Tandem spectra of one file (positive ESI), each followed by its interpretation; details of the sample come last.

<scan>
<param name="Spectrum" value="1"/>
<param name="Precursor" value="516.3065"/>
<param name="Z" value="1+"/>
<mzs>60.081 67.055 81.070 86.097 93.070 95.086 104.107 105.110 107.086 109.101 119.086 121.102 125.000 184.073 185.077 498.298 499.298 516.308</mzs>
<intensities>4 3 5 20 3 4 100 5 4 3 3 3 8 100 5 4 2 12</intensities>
<ion>"" "" "C6H9+" "C5H12N+" "" "" "C5H14NO+" "" "" "" "" "" "C2H6O4P+" "C5H15NO4P+" "" "C26H45NO6P+" "" "precursor"</ion>
</scan>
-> [M+H]+ of LPC 18:4, C26H46NO7P (rule-based lipid annotation). Elutes at 4.8 min.

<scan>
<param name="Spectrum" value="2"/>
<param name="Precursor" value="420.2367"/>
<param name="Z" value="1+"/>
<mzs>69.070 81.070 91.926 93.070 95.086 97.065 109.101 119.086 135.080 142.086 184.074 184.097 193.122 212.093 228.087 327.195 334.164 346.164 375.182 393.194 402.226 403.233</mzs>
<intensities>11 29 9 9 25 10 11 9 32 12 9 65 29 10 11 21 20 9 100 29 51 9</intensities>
<ion>"C5H9+" "C6H9+" "" "C7H9+" "C7H11+" "C6H9O+" "C8H13+" "C9H11+" "C9H11O+" "C7H12NO2+" "" "C9H14NO3+" "C12H17O2+" "C10H14NO4+" "C10H14NO5+" "C21H27O3+" "C18H24NO5+" "C19H24NO5+" "C21H27O6+" "" "C23H32NO5+" ""</ion>
</scan>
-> Best ion formula, uncertain: C23H34NO6+. Elutes at 4.8 min.

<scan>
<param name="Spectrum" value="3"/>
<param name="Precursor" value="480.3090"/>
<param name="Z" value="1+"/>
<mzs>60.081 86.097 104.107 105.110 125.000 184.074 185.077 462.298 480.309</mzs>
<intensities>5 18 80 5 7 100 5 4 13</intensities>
<ion>"C3H10N+" "C5H12N+" "C5H14NO+" "" "C2H6O4P+" "C5H15NO4P+" "" "C23H45NO6P+" "precursor"</ion>
</scan>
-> LPC 15:1, C23H46NO7P, [M+H]+; lysophosphatidylcholine by its class-specific fragments. Elutes at 4.9 min.

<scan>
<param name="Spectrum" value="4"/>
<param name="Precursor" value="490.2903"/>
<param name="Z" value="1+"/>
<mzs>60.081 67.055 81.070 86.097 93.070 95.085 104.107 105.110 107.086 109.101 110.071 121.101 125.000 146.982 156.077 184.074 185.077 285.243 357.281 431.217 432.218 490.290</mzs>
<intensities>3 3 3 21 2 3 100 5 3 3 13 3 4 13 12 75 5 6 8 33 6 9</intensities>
<ion>"C3H10N+" "" "C6H9+" "C5H12N+" "" "C7H11+" "C5H14NO+" "" "" "C8H13+" "" "" "" "C2H5NaO4P+" "" "" "" "C17H33O3+" "" "C19H37NaO7P+" "" "precursor"</ion>
</scan>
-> C22H46NO7P, [M+Na]+: LPC 14:0 or an isomer (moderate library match). Elutes at 4.9 min.

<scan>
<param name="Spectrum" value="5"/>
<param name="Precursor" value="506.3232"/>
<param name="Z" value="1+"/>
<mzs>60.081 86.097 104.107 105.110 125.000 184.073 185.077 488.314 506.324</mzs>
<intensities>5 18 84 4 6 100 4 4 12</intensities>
<ion>"C3H10N+" "C5H12N+" "C5H14NO+" "" "C2H6O4P+" "C5H15NO4P+" "" "C25H47NO6P+" "precursor"</ion>
</scan>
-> Level 3: LPC 17:2 | C25H48NO7P | [M+H]+. Elutes at 4.9 min.

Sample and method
Sample origin: Mus musculus
Acquired on: Q Exactive
Study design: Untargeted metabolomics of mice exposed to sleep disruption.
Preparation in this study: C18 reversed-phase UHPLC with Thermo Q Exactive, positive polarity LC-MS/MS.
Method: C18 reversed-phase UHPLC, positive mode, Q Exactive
Strain: C57BL/6N
Treatment: sleep disruption (group not specified)
Project: ONR MouseStudy
Keywords: Sleep disruption
Repository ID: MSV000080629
